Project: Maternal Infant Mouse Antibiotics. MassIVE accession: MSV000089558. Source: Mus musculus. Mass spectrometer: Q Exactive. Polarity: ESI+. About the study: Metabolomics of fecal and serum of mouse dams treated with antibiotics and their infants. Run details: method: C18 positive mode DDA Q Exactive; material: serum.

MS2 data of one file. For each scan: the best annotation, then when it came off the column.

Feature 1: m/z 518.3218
strong (>30%): 104.1071 [C5H14NO+]
medium (5-30%): 86.0966 [C5H12N+] 146.9820 [C2H5NaO4P+] 459.2487 [C21H41NaO7P+ loss of C3H9N]
weak (<5%): 57.0705 [C4H9+] 60.0813 [C3H10N+] 71.0859 [C5H11+] 105.1105 184.0735 313.2740 [C19H37O3+] 460.2521 518.3224 [precursor]
Feature 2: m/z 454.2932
strong (>30%): 313.2741 [C19H37O3+]
medium (5-30%): 57.0705 [C4H9+] 71.0859 [C5H11+] 81.0701 [C6H9+] 83.0857 [C6H11+] 85.1014 [C6H13+] 95.0856 [C7H11+] 109.1013 [C8H13+] 314.2775
weak (<5%): 55.0548 57.0340 [C3H5O+] 59.0497 67.0546 69.0703 [C5H9+] 79.1108 84.0891 89.0599 89.9789 97.1013 103.0755 123.1170 [C9H15+] 133.0859 137.1329 145.1228 159.1383 163.9007 239.1494 257.2480 269.7632 283.2841 327.2278 352.7820 417.1907 418.9948 431.8370
Feature 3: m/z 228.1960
strong (>30%): 81.0701 [C6H9+] 83.0858 [C6H11+] 95.0857 [C7H11+] 97.1013 [C7H13+] 109.1014 [C8H13+] 163.9652 175.1484 [C13H19+ loss of 2 H2O + NH3] 193.1589 [C13H21O+ loss of H2O + NH3]
medium (5-30%): 55.0548 [C4H7+] 67.0546 [C5H7+] 69.0703 [C5H9+] 93.0700 [C7H9+] 97.0648 [C6H9O+] 105.0701 [C8H9+] 107.0857 [C8H11+] 111.0807 [C7H11O+] 116.9518 117.9596 118.9677 119.0857 [C9H11+] 119.9753 128.9509 133.1013 [C10H13+ loss of C3H13NO2] 134.9624 137.0962 142.9916 145.9547 147.1170 [C11H15+ loss of C2H11NO2] 149.1325 [C11H17+ loss of C2H9NO2] 151.1482 [C11H19+ loss of C2H7NO2] 163.9404 165.9629 176.1517 186.9567 211.1694 [C13H23O2+ loss of NH3] 228.1964 [precursor]
Feature 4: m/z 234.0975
strong (>30%): 73.0288 [C3H5O2+] 188.0921 [C8H14NO4+ loss of CH2O2]
medium (5-30%): 217.1074 234.0978 [precursor]
weak (<5%): 53.9168 54.9059 74.0322 81.0704 116.0706 118.8545 120.8701 139.0961 151.0331 155.0704 [C8H11O3+ loss of CH5NO3] 179.0709 203.1192
Feature 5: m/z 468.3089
strong (>30%): 104.1071 [C5H14NO+] 184.0735 [C5H15NO4P+]
medium (5-30%): 60.0813 [C3H10N+] 86.0966 [C5H12N+] 105.1105 125.0000 [C2H6O4P+] 468.3090 [precursor]
weak (<5%): 57.0704 185.0768 285.2426 450.2980
Feature 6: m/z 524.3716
strong (>30%): 104.1071 [C5H14NO+] 184.0736 [C5H15NO4P+]
medium (5-30%): 60.0813 [C3H10N+] 86.0966 [C5H12N+] 125.0000 [C2H6O4P+]
weak (<5%): 105.1105 185.0770 506.3613 524.3717 [precursor]
Feature 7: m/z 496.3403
strong (>30%): 104.1071 [C5H14NO+] 184.0735 [C5H15NO4P+]
medium (5-30%): 60.0813 [C3H10N+] 86.0966 [C5H12N+] 125.0000 [C2H6O4P+] 185.0769
weak (<5%): 105.1105 313.2739 478.3301 496.3408 [precursor]
Feature 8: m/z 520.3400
strong (>30%): 104.1071 [C5H14NO+] 184.0736 [C5H15NO4P+]
medium (5-30%): 86.0966 [C5H12N+] 105.1105 125.0000 [C2H6O4P+]
weak (<5%): 60.0813 [C3H10N+] 81.0702 89.0599 146.9820 185.0769 337.2743 502.3300 520.3394 [precursor]
Feature 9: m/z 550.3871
strong (>30%): 184.0736 [C5H15NO4P+]
medium (5-30%): 59.0497 [C3H7O+] 86.0966 [C5H12N+] 104.1072 [C5H14NO+] 125.0001 [C2H6O4P+]
weak (<5%): 57.0704 60.0813 89.0599 90.9768 101.0600 103.0755 133.0862 147.1018 159.1381 173.1546 185.0772
Feature 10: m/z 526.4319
strong (>30%): 89.0599 133.0862
medium (5-30%): 177.1124 327.2020 [C14H31O8+]
weak (<5%): 57.0704 71.0859 73.0651 87.0443 90.0633 104.1071 107.0704 134.0894 184.0737 195.1227 221.1389 239.1491 283.1759 328.2054
Feature 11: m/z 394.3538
strong (>30%): 89.0599 133.0863 195.1229 [C8H19O5+] 376.2601
medium (5-30%): 57.0704 [C4H9+] 71.0859 [C5H11+] 85.0650 [C5H9O+] 90.9770 107.0703 [C4H11O3+] 113.0962 [C7H13O+] 149.0236 151.0970 [C6H15O4+] 177.1126 196.1256 197.9572 377.2644
weak (<5%): 51.0793 66.0144 80.9918 81.9553 83.9808 142.0873 161.0634 268.7069 323.9796 376.2386
Feature 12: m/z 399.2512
strong (>30%): 55.0548 [C4H7+] 57.0704 [C4H9+ from *CCCC] 83.0857 [C6H11+] 101.0962 [C6H13O+ from *CCOCCCC] 199.0731 [C6H16O5P+] 299.1622 [C12H28O6P+ from *OP(=O)(OCCOCCCC)OCCOCCCC]
medium (5-30%): 59.0497 [C3H7O+] 98.9843 [H4O4P+] 125.0001 [C2H6O4P+] 143.0106 [C2H8O5P+] 300.1652
weak (<5%): 53.0026 58.0353 58.0738 71.0859 81.0699 84.0810 85.0287 102.0994 119.0856 123.1169 184.8894 200.0765 225.0886 243.0995 307.3047 319.1936 329.0206 341.1801 359.1918 365.2539 399.2509 [precursor]
Feature 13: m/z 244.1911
strong (>30%): 180.1749 [C12H22N+ loss of CH2O2 + H2O] 226.1805 [C13H24NO2+ loss of H2O]
medium (5-30%): 81.0702 [C6H9+] 83.0858 [C6H11+] 95.0856 [C7H11+] 97.1013 [C7H13+] 107.0856 [C8H11+] 121.1014 [C9H13+] 163.1484 [C12H19+ loss of CH7NO3] 173.1326 [C13H17+ loss of H9NO3] 181.1590 [C12H21O+ loss of CH5NO2] 208.1698 [C13H22NO+ loss of 2 H2O] 227.1840
weak (<5%): 55.0548 57.0705 67.0547 69.0703 [C5H9+] 79.0545 85.0650 93.0700 97.0649 100.0758 109.1014 110.0965 111.0807 114.0916 124.1122 125.0964 131.0858 135.1170 138.1281 181.1783 190.1591 198.1854 226.2170 227.1647
Feature 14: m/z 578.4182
strong (>30%): 104.1071 [C5H14NO+] 184.0735 [C5H15NO4P+]
medium (5-30%): 60.0813 [C3H10N+] 86.0967 [C5H12N+] 185.0770
weak (<5%): 55.9709 64.9013 69.0946 70.0582 78.0558 103.1428 105.1105 125.0001 196.0015 454.8913 497.1625 554.0773
Feature 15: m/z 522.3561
strong (>30%): 104.1071 [C5H14NO+] 184.0736 [C5H15NO4P+]
medium (5-30%): 60.0813 [C3H10N+] 86.0966 [C5H12N+] 125.0000 [C2H6O4P+]
weak (<5%): 59.0497 89.0599 105.1105 185.0770 339.2899 504.3449 522.3559 [precursor]

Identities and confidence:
1 (518.3218): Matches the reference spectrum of LPC 16:0: C24H50NO7P, ion [M+Na]+. Elutes at 5.1 min.
2 (454.2932): lysophosphatidylethanolamine; LPE 16:0; C21H44NO7P; [M+H]+. Elutes at 5.0 min.
3 (228.1960): Composition C13H26NO2+; not identified further. Elutes at 3.9 min.
4 (234.0975): Composition C9H16NO6+; not identified further. Elutes at 6.0 min.
Structure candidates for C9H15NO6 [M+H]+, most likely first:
- 2-[bis(2-formyloxyethyl)amino]ethyl formate, O=COCCN(CCOC=O)CCOC=O: 42%
- 3-[bis(2-formyloxyethyl)amino]propanoic acid, O=COCCN(CCOC=O)CCC(=O)O: 5%
- 3-[bis(2-carboxyethyl)amino]propanoic acid, O=C(O)CCN(CCC(=O)O)CCC(=O)O: 4%
- none of these: 49%
5 (468.3089): lysophosphatidylcholine; LPC 14:0; C22H46NO7P; [M+H]+. Branching and the place of the chain on the backbone are not determined. Elutes at 4.6 min.
6 (524.3716): Lipid: LPC 18:0 (C26H54NO7P, [M+H]+). Branching and the place of the chain on the backbone are not determined. Elutes at 5.6 min.
7 (496.3403): Lipid: LPC 16:0 (C24H50NO7P, [M+H]+). Branching and the place of the chain on the backbone are not determined. Elutes at 5.2 min.
8 (520.3400): LPC 18:2, C26H50NO7P, [M+H]+; lysophosphatidylcholine by its class-specific fragments. Elutes at 5.0 min.
9 (550.3871): Fragments are those of a lysophosphatidylcholine. Mass fits LPC 20:1, C28H56NO7P, as [M+H]+. Double-bond position and branching are not determined. Elutes at 5.6 min.
10 (526.4319): Ion C27H60NO8+, likely [M+NH4]+ of C27H56O8; structure open. Class: Organooxygen compounds. Elutes at 6.1 min.
Structure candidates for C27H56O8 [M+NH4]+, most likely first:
- CCCCCCCCCCCCCOCCOCCOCCOCCOCCOCCOCCO: 19%
- CCCCCCCCCCCC(C)OCCOCCOCCOCCOCCOCCOCCO (in silico): 10%
- none of these: 71%
11 (394.3538): Ion C21H48NO5+, likely [M+NH4]+ of C21H44O5; structure open. (p = 0.91). Elutes at 6.1 min.
Structure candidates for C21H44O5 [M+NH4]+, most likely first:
- 2-[2-[2-(2-tridecoxyethoxy)ethoxy]ethoxy]ethanol, CCCCCCCCCCCCCOCCOCCOCCOCCO: 8%
- 2-[2-[2-(2-tridecan-7-yloxyethoxy)ethoxy]ethoxy]ethanol, CCCCCCC(CCCCCC)OCCOCCOCCOCCO: 3%
- CCCCCCCCCCCC(C)OCCOCCOCCOCCO (in silico): 3%
- none of these: 86%
12 (399.2512): C18H39O7P, seen as [M+H]+; assigned to Tri(butoxyethyl)phosphate, CCCCOCCOP(=O)(OCCOCCCC)OCCOCCCC. Class: Organic phosphoric acids and derivatives. Elutes at 5.4 min.
Structure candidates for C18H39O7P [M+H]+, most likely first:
- Tri(butoxyethyl)phosphate, CCCCOCCOP(=O)(OCCOCCCC)OCCOCCCC: 97%
- none of these: 3%
13 (244.1911): Ion C13H26NO3+, likely [M+H]+ of C13H25NO3; structure open. (p = 0.98). Elutes at 3.6 min.
Structure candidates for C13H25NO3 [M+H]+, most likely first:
- 13-amino-13-oxotridecanoic acid, NC(=O)CCCCCCCCCCCC(=O)O (in silico): 21%
- none of these: 79%
14 (578.4182): Fragments are those of a lysophosphatidylcholine. Mass fits LPC 22:1, C30H60NO7P, as [M+H]+. Elutes at 6.2 min.
15 (522.3561): Fragments are those of a lysophosphatidylcholine. Mass fits LPC 18:1, C26H52NO7P, as [M+H]+. Double-bond position and branching are not determined. Elutes at 5.3 min.
